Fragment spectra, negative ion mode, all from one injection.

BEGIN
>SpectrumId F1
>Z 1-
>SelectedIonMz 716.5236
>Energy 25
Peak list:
- (196.0369,3%)
- (255.2328,94%) [C16H31O2-]
- (255.2599,3%)
- (267.2326,2%)
- (281.2486,100%) [C18H33O2-]
- (452.2768,3%)
- (478.2912,2%)
- (716.5225,24%) [precursor]
END
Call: PE 16:0_18:1, C39H76NO8P, [M-H]-; phosphatidylethanolamine by its class-specific fragments. Double-bond positions are not determined. Retention 9.7 min.

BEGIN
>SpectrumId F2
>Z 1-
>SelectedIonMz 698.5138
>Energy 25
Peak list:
- (176.9307,7%)
- (247.8271,7%)
- (275.9732,9%)
- (279.2332,100%) [C18H31O2-]
- (430.1452,8%)
- (436.2846,9%)
- (698.5082,20%) [precursor]
END
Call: C39H73NO7P-; most likely C39H74NO7P as [M-H]-. No structure assigned. Likely class: Glycerophospholipids. Retention 9.7 min.

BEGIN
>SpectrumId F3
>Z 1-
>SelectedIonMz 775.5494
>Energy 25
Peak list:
- (78.1018,4%)
- (78.9572,4%)
- (152.9950,14%) [C3H6O5P-]
- (219.0749,4%)
- (281.2216,4%)
- (281.2488,100%) [C18H33O2-]
- (283.2637,66%) [C18H35O2-]
- (355.2641,21%) [C24H35O2-]
- (356.2679,12%)
- (627.2932,5%)
- (715.5781,13%)
- (744.8618,5%)
- (759.2491,4%)
- (775.5480,73%) [precursor]
END
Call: [M-H]- of PG 18:0_18:1, C42H81O10P (rule-based lipid annotation). Chain lengths come from the fragments; sn-positions and double-bond positions are open. Retention 9.6 min.

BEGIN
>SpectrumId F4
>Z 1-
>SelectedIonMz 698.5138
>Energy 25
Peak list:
- (145.0788,3%)
- (190.0979,3%)
- (253.2169,8%) [C16H29O2-]
- (279.2328,100%) [C18H31O2-]
- (281.2487,5%) [C18H33O2-]
- (436.2831,7%) [C21H43NO6P-]
- (523.9050,3%)
- (698.5099,20%) [precursor]
END
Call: C39H73NO7P-; most likely C39H74NO7P as [M-H]-. No structure assigned. Likely class: Glycerophospholipids. Retention 9.5 min.

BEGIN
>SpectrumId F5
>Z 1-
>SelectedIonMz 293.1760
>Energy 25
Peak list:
- (75.9852,2%)
- (94.0496,2%)
- (147.0725,3%)
- (193.1595,5%) [C13H21O- (C4H4O3 lost)]
- (206.0377,2%)
- (220.1457,18%)
- (221.1544,72%) [C14H21O2- (C3H4O2 lost)]
- (236.1052,100%) [C13H16O4-•]
- (249.1858,3%)
- (293.1763,26%) [precursor]
END
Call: Ion formula C17H25O4-; adduct and structure open. Retention 9.7 min.

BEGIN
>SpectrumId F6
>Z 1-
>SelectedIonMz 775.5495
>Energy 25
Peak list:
- (152.9948,10%) [C3H6O5P-]
- (168.0423,6%)
- (232.9711,2%)
- (255.2324,5%) [C16H31O2-]
- (281.2486,100%) [C18H33O2-]
- (283.2639,45%) [C18H35O2-]
- (320.0225,2%)
- (329.2480,3%)
- (330.2498,3%)
- (419.2585,4%)
- (511.2999,4%)
- (594.4704,2%)
- (715.5772,25%)
- (775.5502,45%) [precursor]
END
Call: Lipid: PG 18:0_18:1 (C42H81O10P, [M-H]-). Retention 9.5 min.

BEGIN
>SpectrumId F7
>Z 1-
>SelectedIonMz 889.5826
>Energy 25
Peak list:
- (78.9567,3%)
- (129.9746,13%)
- (152.9953,7%) [C3H6O5P-]
- (223.0009,11%) [C6H8O7P-]
- (241.0116,34%) [C6H10O8P-]
- (281.2492,8%) [C18H33O2-]
- (283.2650,25%) [C18H35O2-]
- (287.2630,3%)
- (297.0406,5%) [C16H9O6-]
- (307.2643,32%) [C20H35O2-]
- (309.2820,5%)
- (417.2417,4%) [C21H38O6P-]
- (419.2565,12%) [C21H40O6P-]
- (581.3128,16%)
- (599.3212,5%) [C27H52O12P-]
- (889.5811,100%) [precursor]
END
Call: Lipid: PI 18:0_20:2 (C47H87O13P, [M-H]-). Double-bond positions are not determined. Retention 9.5 min.

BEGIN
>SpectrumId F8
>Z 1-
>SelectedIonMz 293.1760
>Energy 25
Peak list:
- (193.1591,11%) [C13H21O- (C4H4O3 lost)]
- (220.1462,20%) [C14H20O2-•]
- (221.1544,88%) [C14H21O2- (C3H4O2 lost)]
- (236.1052,100%) [C13H16O4-•]
- (249.1849,7%)
- (249.2902,3%)
- (293.1768,25%) [precursor]
END
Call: Ion formula C17H25O4-; adduct and structure open. Retention 9.5 min.

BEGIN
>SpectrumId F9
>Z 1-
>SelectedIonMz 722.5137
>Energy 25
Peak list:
- (88.1055,4%)
- (130.8251,4%)
- (140.0109,4%) [C2H7NO4P-]
- (211.8336,4%)
- (259.2444,4%)
- (303.2333,100%) [C20H31O2-]
- (436.2848,17%)
- (616.7865,4%)
- (645.8857,4%)
- (663.1313,4%)
- (722.5117,17%) [precursor]
END
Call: C41H73NO7P-; most likely C41H74NO7P as [M-H]-. No structure assigned. Likely class: Glycerophospholipids. Retention 9.5 min.

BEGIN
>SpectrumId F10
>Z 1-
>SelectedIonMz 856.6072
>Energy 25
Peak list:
- (96.9581,8%)
- (96.9677,15%)
- (114.8418,5%)
- (168.0418,5%)
- (184.9065,5%)
- (194.0310,5%) [C5H8NO7-]
- (224.0697,7%) [C7H15NO5P-]
- (230.0138,6%)
- (279.2331,100%) [C18H31O2-]
- (281.2485,79%) [C18H33O2-]
- (289.7724,5%)
- (307.2642,64%) [C20H35O2-]
- (309.2798,31%) [C20H37O2-]
- (340.2871,6%)
- (652.3185,5%)
- (719.1627,8%)
- (753.7256,5%)
- (796.5846,64%) [C45H83NO8P- (C2H4O2 lost)]
- (810.5243,8%)
END
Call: Fragments are those of a phosphatidylcholine. Mass fits PC 38:3, C46H86NO8P, as [M+HCOO]-. Only the total of carbons and double bonds is known. Retention 9.8 min.

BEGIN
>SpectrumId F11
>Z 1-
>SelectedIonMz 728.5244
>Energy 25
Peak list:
- (267.2330,79%) [C17H31O2-]
- (279.2332,81%) [C18H31O2-]
- (281.2488,100%) [C18H33O2-]
- (521.9391,16%)
- (728.5269,26%) [precursor]
END
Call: C40H75NO8P-; most likely C40H76NO8P as [M-H]-. No structure assigned. Likely class: Glycerophospholipids. Retention 9.4 min.

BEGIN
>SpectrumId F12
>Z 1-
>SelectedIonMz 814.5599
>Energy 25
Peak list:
- (78.9569,27%)
- (130.0438,10%)
- (136.8846,12%)
- (152.9950,42%) [C3H6O5P-]
- (177.1961,10%)
- (279.2327,63%) [C18H31O2-]
- (281.2487,38%) [C18H33O2-]
- (309.2800,100%) [C20H37O2-]
- (417.2401,25%) [C21H38O6P-]
- (445.2730,56%) [C23H42O6P-]
- (463.2800,25%)
- (534.5588,11%)
- (727.5306,80%)
- (754.5746,34%)
- (814.5687,19%) [precursor]
END
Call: Level 3: PS 18:1_20:1 | C44H82NO10P | [M-H]-. Chain lengths come from the fragments; sn-positions and double-bond positions are open. Retention 9.5 min.

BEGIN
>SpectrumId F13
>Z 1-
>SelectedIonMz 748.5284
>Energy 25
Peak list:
- (140.0101,3%)
- (257.2276,23%) [C19H29-]
- (301.2173,100%) [C20H29O2-]
- (303.2354,6%)
- (329.2490,13%) [C22H33O2-]
- (446.3027,6%) [C23H45NO5P-]
- (464.3136,24%) [C23H47NO6P-]
- (469.1661,3%)
- (500.0024,4%)
- (688.5497,6%)
- (748.5262,28%) [precursor]
END
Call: C43H75NO7P-; most likely C43H76NO7P as [M-H]-. No structure assigned. Likely class: Glycerophospholipids. Retention 9.7 min.

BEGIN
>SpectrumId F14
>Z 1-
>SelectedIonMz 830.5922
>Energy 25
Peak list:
- (281.2486,100%) [C18H33O2-]
- (506.3247,3%)
- (770.5710,23%) [C43H81NO8P- (C2H4O2 lost)]
END
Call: PC 18:1_18:1, C44H84NO8P, [M+HCOO]-; phosphatidylcholine by its class-specific fragments. Retention 9.5 min.

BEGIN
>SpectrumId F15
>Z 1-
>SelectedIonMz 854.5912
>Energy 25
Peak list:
- (94.9231,10%)
- (157.1417,5%)
- (179.1110,4%)
- (283.2640,36%) [C18H35O2-]
- (303.2329,100%) [C20H31O2-]
- (305.2520,6%)
- (508.3394,9%) [C25H51NO7P-]
- (794.5672,31%)
END
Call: [M+HCOO]- of PC 18:0_20:4, C46H84NO8P (rule-based lipid annotation). Retention 9.7 min.

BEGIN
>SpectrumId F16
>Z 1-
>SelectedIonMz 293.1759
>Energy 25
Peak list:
- (123.9696,2%)
- (193.1597,7%) [C13H21O- (C4H4O3 lost)]
- (220.1462,19%) [C14H20O2-•]
- (221.1544,69%) [C14H21O2- (C3H4O2 lost)]
- (236.1051,100%) [C13H16O4-•]
- (249.1853,5%) [C16H25O2- (CO2 lost)]
- (293.1774,18%) [precursor]
END
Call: Ion formula C17H25O4-; adduct and structure open. Retention 9.6 min.

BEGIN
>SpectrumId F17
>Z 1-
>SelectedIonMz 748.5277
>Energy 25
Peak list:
- (255.2327,7%) [C16H31O2-]
- (264.2845,7%)
- (295.8692,7%)
- (303.2329,100%) [C20H31O2-]
- (329.2488,78%) [C22H33O2-]
- (407.2738,8%) [C31H35-]
- (462.2995,16%) [C23H45NO6P-]
- (668.1377,9%)
- (688.5378,8%)
- (734.5245,8%)
- (748.5287,47%) [precursor]
END
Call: C43H75NO7P-; most likely C43H76NO7P as [M-H]-. No structure assigned. Likely class: Glycerophospholipids. Retention 9.5 min.

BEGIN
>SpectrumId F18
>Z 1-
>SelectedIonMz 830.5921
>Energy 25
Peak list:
- (168.0423,2%)
- (279.2329,8%) [C18H31O2-]
- (281.2486,100%) [C18H33O2-]
- (283.2645,3%)
- (506.3253,4%)
- (770.5704,27%) [C43H81NO8P- (C2H4O2 lost)]
END
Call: [M+HCOO]- of PC 18:1_18:1, C44H84NO8P (rule-based lipid annotation). Retention 9.7 min.

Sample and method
Organism or sample type: Homo sapiens
Acquired on: Thermo Q Exactive Orbitrap
Sample: blank injection
Strain: RCC4
Extract: methanol-chloroform lipid extraction
Medium: DMEM with 10% fetal bovine serum
Genotype: control shRNA (shNC)
Material: renal cancer cells
Method: negative ion mode
Dataset: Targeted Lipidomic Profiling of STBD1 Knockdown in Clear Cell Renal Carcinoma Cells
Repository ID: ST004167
